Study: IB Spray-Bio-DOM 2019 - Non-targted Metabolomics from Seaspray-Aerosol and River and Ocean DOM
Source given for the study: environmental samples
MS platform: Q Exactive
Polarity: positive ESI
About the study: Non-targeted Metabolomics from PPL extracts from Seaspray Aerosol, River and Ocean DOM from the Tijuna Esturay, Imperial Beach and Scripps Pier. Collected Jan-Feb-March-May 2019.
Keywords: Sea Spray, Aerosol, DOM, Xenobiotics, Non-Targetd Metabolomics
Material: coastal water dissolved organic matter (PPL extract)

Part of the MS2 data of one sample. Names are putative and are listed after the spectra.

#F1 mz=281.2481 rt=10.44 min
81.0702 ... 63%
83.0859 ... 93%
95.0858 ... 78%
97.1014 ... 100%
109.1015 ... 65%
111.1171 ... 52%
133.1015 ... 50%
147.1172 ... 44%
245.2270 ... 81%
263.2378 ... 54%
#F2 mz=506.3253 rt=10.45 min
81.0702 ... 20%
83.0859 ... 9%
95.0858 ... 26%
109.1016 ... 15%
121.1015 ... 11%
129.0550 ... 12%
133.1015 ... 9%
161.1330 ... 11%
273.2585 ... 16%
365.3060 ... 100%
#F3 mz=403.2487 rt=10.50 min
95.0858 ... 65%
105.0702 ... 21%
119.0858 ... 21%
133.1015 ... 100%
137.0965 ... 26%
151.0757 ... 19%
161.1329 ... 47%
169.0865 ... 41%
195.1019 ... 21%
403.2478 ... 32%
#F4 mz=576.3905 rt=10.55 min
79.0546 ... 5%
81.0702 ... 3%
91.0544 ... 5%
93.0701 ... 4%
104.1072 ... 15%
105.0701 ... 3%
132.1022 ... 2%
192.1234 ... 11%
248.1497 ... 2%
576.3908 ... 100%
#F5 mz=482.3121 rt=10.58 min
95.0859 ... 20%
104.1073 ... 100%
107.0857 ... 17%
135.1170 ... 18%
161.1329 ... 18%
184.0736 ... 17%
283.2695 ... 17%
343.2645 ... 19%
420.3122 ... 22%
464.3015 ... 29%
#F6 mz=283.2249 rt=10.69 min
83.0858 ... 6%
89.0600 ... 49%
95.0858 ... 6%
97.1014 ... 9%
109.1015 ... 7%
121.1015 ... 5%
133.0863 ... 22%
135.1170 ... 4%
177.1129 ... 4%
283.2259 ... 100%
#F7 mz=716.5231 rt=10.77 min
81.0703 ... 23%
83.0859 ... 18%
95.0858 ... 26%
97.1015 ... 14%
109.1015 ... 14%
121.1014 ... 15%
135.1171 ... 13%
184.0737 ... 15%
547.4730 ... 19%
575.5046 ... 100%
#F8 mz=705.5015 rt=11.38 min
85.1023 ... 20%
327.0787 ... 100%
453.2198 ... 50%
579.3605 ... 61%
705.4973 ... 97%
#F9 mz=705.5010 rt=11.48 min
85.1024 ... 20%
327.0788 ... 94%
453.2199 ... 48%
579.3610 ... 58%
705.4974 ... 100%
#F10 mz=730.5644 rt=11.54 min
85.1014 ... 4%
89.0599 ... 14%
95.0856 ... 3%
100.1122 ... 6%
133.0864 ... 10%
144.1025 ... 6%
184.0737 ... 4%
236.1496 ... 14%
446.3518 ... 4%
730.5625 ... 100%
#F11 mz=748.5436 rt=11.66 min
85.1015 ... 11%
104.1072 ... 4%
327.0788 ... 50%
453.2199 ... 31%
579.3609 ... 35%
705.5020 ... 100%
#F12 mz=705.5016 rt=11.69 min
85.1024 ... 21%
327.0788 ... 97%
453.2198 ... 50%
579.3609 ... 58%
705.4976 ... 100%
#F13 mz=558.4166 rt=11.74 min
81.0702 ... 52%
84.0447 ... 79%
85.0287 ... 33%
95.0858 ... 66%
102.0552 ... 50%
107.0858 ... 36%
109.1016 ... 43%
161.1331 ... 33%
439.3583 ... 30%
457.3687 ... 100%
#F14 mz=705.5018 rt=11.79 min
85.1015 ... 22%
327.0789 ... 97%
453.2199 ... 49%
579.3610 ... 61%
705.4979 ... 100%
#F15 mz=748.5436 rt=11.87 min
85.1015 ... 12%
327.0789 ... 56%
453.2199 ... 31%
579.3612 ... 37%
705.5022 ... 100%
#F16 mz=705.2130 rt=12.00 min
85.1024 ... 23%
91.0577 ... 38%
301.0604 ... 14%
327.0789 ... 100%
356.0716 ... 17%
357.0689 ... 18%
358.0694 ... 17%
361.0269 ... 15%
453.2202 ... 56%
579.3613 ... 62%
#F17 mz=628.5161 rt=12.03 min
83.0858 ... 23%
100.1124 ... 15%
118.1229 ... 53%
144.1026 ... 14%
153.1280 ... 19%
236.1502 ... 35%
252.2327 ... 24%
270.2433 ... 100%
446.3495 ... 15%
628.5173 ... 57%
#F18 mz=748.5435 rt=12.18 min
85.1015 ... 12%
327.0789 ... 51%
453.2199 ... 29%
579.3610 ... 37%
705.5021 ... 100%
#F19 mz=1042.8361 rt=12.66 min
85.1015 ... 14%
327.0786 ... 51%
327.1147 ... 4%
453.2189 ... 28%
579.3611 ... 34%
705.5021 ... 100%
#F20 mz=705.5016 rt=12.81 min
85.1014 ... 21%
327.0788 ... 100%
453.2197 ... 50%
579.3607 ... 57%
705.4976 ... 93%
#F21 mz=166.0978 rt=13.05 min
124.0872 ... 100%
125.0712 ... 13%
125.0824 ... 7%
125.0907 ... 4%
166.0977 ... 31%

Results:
F1 (281.2481): Ion formula C18H33O2+; adduct and structure open. Class: Fatty Acyls. (p = 1.00).
Peak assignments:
- 263.2378 C18H31O+ loss of H2O
- 245.2270 C18H29+ loss of 2 H2O
- 147.1172 C11H15+
- 133.1015 C10H13+
- 111.1171 C8H15+
- 109.1015 C8H13+
- 97.1014 C7H13+
- 95.0858 C7H11+
- 83.0859 C6H11+
- 81.0702 C6H9+
F2 (506.3253): Level 3: LPE 20:2 | C25H48NO7P | [M+H]+.
Peak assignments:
- 365.3060 C23H41O3+
- 273.2585 C20H33+
- 161.1330 C12H17+
- 133.1015 C10H13+
- 129.0550 C6H9O3+
- 109.1016 C8H13+
- 95.0858 C7H11+
- 83.0859 C6H11+
- 81.0702 C6H9+
F3 (403.2487): Ion formula C24H35O5+; adduct and structure open. (p = 1.00).
Peak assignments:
- 403.2478 precursor
- 195.1019 C11H15O3+
- 169.0865 C9H13O3+
- 161.1329 C12H17+
- 151.0757 C9H11O2+
- 137.0965 C9H13O+
- 133.1015 C10H13+
- 119.0858 C9H11+
- 105.0702 C8H9+
- 95.0858 C7H11+
F4 (576.3905): Ion formula C33H54NO7+; adduct and structure open.
Peak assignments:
- 576.3908 precursor
- 248.1497 C11H22NO5+
- 192.1234 C8H18NO4+
- 132.1022 C6H14NO2+
- 105.0701 C8H9+
- 104.1072 C5H14NO+
- 93.0701 C7H9+
- 91.0544 C7H7+
- 81.0702 C6H9+
- 79.0546 C6H7+
F5 (482.3121): Ion formula probably C26H44NO7+.
Peak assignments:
- 464.3015 C26H42NO6+ loss of H2O
- 420.3122 C25H42NO4+ loss of CH2O3
- 343.2645 C23H35O2+
- 184.0736 C9H12O4+•
- 161.1329 C12H17+
- 135.1170 C10H15+
- 107.0857 C8H11+
- 104.1073 C5H14NO+
- 95.0859 C7H11+
F6 (283.2249): Likely formula C15H32O3 ([M+Na]+, ion C15H32NaO3+). Another ion of the same compound would help confirm this. (p = 0.91).
Peak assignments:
- 283.2259 precursor
- 135.1170 C10H15+
- 109.1015 C8H13+
- 97.1014 C7H13+
- 95.0858 C7H11+
- 83.0858 C6H11+
F7 (716.5231): Ion formula C39H75NO8P+; adduct and structure open. Class: Glycerophospholipids.
Peak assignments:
- 575.5046 C37H67O4+
- 547.4730 C35H63O4+
- 184.0737 C5H15NO4P+
- 135.1171 C10H15+
- 109.1015 C8H13+
- 97.1015 C7H13+
- 95.0858 C7H11+
- 83.0859 C6H11+
- 81.0703 C6H9+
F8 (705.5015): Unassigned.
F9 (705.5010): Unknown.
F10 (730.5644): Fragments are those of a DGTS or DGTA betaine lipid. Mass fits DGTS 34:5, C44H75NO7, as [M+H]+. Only the total of carbons and double bonds is known.
Peak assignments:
- 730.5625 precursor
- 236.1496 C10H22NO5+
- 144.1025 C7H14NO2+
- 100.1122 C6H14N+
- 95.0856 C7H11+
- 85.1014 C6H13+
F11 (748.5436): No confident match or formula.
F12 (705.5016): No annotation.
F13 (558.4166): Ion formula C34H56NO5+; adduct and structure open.
Peak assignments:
- 457.3687 C30H49O3+
- 439.3583 C30H47O2+
- 161.1331 C12H17+
- 109.1016 C8H13+
- 107.0858 C8H11+
- 102.0552 C4H8NO2+
- 95.0858 C7H11+
- 85.0287 C4H5O2+
- 84.0447 C4H6NO+
- 81.0702 C6H9+
F14 (705.5018): Unassigned.
F15 (748.5436): Not annotated.
F16 (705.2130): No confident match or formula.
F17 (628.5161): DGTS 26:0, C36H69NO7, [M+H]+; DGTS or DGTA betaine lipid by its class-specific fragments. Sum composition; the individual chains are not resolved.
Peak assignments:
- 628.5173 precursor
- 446.3495 C24H48NO6+
- 270.2433 C16H32NO2+
- 252.2327 C16H30NO+
- 236.1502 C10H22NO5+
- 153.1280 C10H17O+
- 144.1026 C7H14NO2+
- 118.1229 C6H16NO+
- 100.1124 C6H14N+
- 83.0858 C6H11+
F18 (748.5435): No confident match or formula.
F19 (1042.8361): No annotation.
F20 (705.5016): No confident match or formula.
F21 (166.0978): Likely formula C8H11N3O ([M+H]+, ion C8H12N3O+). (p = 0.89).
Possible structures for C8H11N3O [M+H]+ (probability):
- N-(2,5-dimethylpyrimidin-4-yl)acetamide, CC(=O)Nc1nc(C)ncc1C (in silico) (0.09)
- CC(=O)Nc1cnc(C)nc1C (in silico) (0.04)
- CC(=O)Nc1nc(C)cnc1C (in silico) (0.04)
- something else (0.83)
Peak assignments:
- 166.0977 precursor
- 125.0712 C6H9N2O+ loss of C2H3N
- 124.0872 C6H10N3+ loss of C2H2O
